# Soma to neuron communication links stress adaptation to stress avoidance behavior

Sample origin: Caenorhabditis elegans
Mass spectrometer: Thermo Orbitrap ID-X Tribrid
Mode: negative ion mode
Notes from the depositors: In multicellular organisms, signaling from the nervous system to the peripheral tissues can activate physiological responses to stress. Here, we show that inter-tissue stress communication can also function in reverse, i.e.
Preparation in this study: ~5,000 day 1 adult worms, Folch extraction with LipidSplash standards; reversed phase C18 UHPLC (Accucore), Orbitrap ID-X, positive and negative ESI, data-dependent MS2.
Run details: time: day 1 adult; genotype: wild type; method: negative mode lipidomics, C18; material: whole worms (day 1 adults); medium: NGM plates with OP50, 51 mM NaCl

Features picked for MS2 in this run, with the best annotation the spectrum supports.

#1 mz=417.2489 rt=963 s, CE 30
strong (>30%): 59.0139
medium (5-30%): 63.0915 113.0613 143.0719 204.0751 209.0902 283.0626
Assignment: The ion is C21H37O8-. Confidence 0.98.
Peak formulas, by exact mass: 143.0719 C7H11O3-; 113.0613 C6H9O2-; 59.0139 C2H3O2-

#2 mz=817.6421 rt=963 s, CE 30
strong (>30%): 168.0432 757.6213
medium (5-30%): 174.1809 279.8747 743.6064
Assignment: SM 39:1;O2, C44H89N2O6P, [M+HCOO]-; sphingomyelin by its class-specific fragments.
Peak formulas, by exact mass: 757.6213 C43H86N2O6P- (C2H4O2 lost); 743.6064 C42H84N2O6P- (C3H6O2 lost); 168.0432 C4H11NO4P-

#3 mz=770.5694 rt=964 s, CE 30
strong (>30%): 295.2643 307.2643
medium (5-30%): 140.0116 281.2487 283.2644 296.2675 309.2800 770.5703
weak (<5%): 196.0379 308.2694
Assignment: Head-group and chain ions give phosphatidylethanolamine: PE 19:1_19:1, C43H82NO8P, [M-H]-. Chain lengths come from the fragments; sn-positions and double-bond positions are open.
Peak formulas, by exact mass: 770.5703 C43H81NO8P- (precursor); 309.2800 C20H37O2-; 307.2643 C20H35O2-; 295.2643 C19H35O2-; 283.2644 C18H35O2-; 281.2487 C18H33O2-; 196.0379 C5H11NO5P-; 140.0116 C2H7NO4P-

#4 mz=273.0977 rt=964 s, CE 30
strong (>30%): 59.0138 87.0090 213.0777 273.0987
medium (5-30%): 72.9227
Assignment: The ion is C12H17O7-. Confidence 0.99.
Peak formulas, by exact mass: 273.0987 C12H17O7- (precursor); 213.0777 C10H13O5- (C2H4O2 lost); 87.0090 C3H3O3- (C9H14O4 lost); 59.0138 C2H3O2-

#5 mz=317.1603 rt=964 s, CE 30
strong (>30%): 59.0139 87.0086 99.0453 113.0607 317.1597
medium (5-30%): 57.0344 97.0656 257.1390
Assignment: The ion is C15H25O7-. Confidence 0.92.
Peak formulas, by exact mass: 317.1597 C15H25O7- (precursor); 257.1390 C13H21O5- (C2H4O2 lost); 113.0607 C6H9O2-; 99.0453 C5H7O2-; 97.0656 C6H9O-; 87.0086 C3H3O3-; 59.0139 C2H3O2-; 57.0344 C3H5O-

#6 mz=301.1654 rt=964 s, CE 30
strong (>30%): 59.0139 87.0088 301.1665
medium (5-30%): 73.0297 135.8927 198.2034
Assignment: The ion is C15H25O6-. Confidence 0.97.
Peak formulas, by exact mass: 301.1665 C15H25O6- (precursor); 87.0088 C3H3O3-; 73.0297 C3H5O2-; 59.0139 C2H3O2-

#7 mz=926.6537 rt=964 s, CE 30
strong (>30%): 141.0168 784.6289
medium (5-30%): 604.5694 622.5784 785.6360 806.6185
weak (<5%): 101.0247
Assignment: No annotation.

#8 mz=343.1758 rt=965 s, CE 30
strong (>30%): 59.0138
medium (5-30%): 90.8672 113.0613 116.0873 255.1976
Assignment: The ion is C17H27O7-. Confidence 0.98.
Peak formulas, by exact mass: 113.0613 C6H9O2-; 59.0138 C2H3O2-

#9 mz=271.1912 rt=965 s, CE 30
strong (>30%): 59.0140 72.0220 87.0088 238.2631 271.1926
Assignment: The ion is C15H27O4-. Confidence 0.93.
Peak formulas, by exact mass: 271.1926 C15H27O4- (precursor); 87.0088 C3H3O3- (C12H24O lost); 59.0140 C2H3O2-

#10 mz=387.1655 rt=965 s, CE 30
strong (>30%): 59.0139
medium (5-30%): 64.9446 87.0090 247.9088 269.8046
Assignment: The ion is C18H27O9-. Confidence 0.94.
Peak formulas, by exact mass: 87.0090 C3H3O3-; 59.0139 C2H3O2-

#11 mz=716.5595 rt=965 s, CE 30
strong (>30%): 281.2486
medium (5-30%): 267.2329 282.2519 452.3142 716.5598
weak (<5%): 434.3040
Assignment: Ion C40H79NO7P-, likely [M-H]- of C40H80NO7P; structure open. Likely class: Glycerophospholipids. Confidence 0.98.
Peak formulas, by exact mass: 716.5598 C40H79NO7P- (precursor); 452.3142 C22H47NO6P-; 434.3040 C22H45NO5P-; 281.2486 C18H33O2-; 267.2329 C17H31O2-

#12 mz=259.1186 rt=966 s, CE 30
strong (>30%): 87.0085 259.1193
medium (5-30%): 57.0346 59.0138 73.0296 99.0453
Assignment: The ion is C12H19O6-. Confidence 1.00.
Peak formulas, by exact mass: 259.1193 C12H19O6- (precursor); 99.0453 C5H7O2- (C7H12O4 lost); 87.0085 C3H3O3- (C9H16O3 lost); 73.0296 C3H5O2- (C9H14O4 lost); 59.0138 C2H3O2-; 57.0346 C3H5O-

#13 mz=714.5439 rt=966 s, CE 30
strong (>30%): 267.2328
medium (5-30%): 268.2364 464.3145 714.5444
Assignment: Ion C40H77NO7P-, likely [M-H]- of C40H78NO7P; structure open. Confidence 0.99.
Peak formulas, by exact mass: 714.5444 C40H77NO7P- (precursor); 464.3145 C23H47NO6P-; 267.2328 C17H31O2-

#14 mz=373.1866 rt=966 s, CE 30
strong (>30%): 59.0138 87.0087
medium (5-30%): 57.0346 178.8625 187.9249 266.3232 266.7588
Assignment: The ion is C18H29O8-. Confidence 0.98.
Peak formulas, by exact mass: 87.0087 C3H3O3-; 59.0138 C2H3O2-; 57.0346 C3H5O-

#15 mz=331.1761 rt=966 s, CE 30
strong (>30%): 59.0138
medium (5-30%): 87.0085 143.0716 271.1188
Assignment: The ion is C16H27O7-. Confidence 0.98.
Peak formulas, by exact mass: 271.1188 C13H19O6- (C3H8O lost); 143.0716 C7H11O3- (C9H16O4 lost); 87.0085 C3H3O3-; 59.0138 C2H3O2-

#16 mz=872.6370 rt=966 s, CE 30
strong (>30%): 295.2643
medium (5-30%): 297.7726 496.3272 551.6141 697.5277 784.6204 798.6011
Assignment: Level 3: PC 19:1_19:1 | C46H88NO8P | [M+CH3COO]-.
Peak formulas, by exact mass: 798.6011 C45H85NO8P- (C3H6O2 lost); 784.6204 C45H87NO7P- (C3H4O3 lost); 551.6141 C38H79O-; 496.3272 C27H46NO7-; 295.2643 C19H35O2-

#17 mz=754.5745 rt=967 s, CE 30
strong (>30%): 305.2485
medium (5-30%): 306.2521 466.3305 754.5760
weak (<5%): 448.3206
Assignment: Ion C43H81NO7P-, likely [M-H]- of C43H82NO7P; structure open. Confidence 0.99.
Peak formulas, by exact mass: 754.5760 C43H81NO7P- (precursor); 466.3305 C23H49NO6P-; 448.3206 C23H47NO5P-; 305.2485 C20H33O2-

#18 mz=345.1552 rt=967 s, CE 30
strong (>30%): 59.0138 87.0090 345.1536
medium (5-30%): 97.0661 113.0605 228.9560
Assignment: Ion formula probably C16H25O8-. Confidence 0.90.
Peak formulas, by exact mass: 345.1536 C16H25O8- (precursor); 113.0605 C6H9O2-; 97.0661 C6H9O-; 87.0090 C3H3O3-; 59.0138 C2H3O2-

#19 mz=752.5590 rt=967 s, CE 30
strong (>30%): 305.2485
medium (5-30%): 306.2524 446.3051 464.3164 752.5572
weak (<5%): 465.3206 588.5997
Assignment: Ion C43H79NO7P-, likely [M-H]- of C43H80NO7P; structure open. Confidence 0.97.
Peak formulas, by exact mass: 752.5572 C43H79NO7P- (precursor); 446.3051 C23H45NO5P-; 305.2485 C20H33O2-

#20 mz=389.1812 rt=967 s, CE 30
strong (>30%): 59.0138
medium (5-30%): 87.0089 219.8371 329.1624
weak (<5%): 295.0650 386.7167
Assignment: The ion is C18H29O9-. Confidence 0.98.
Peak formulas, by exact mass: 87.0089 C3H3O3-; 59.0138 C2H3O2-
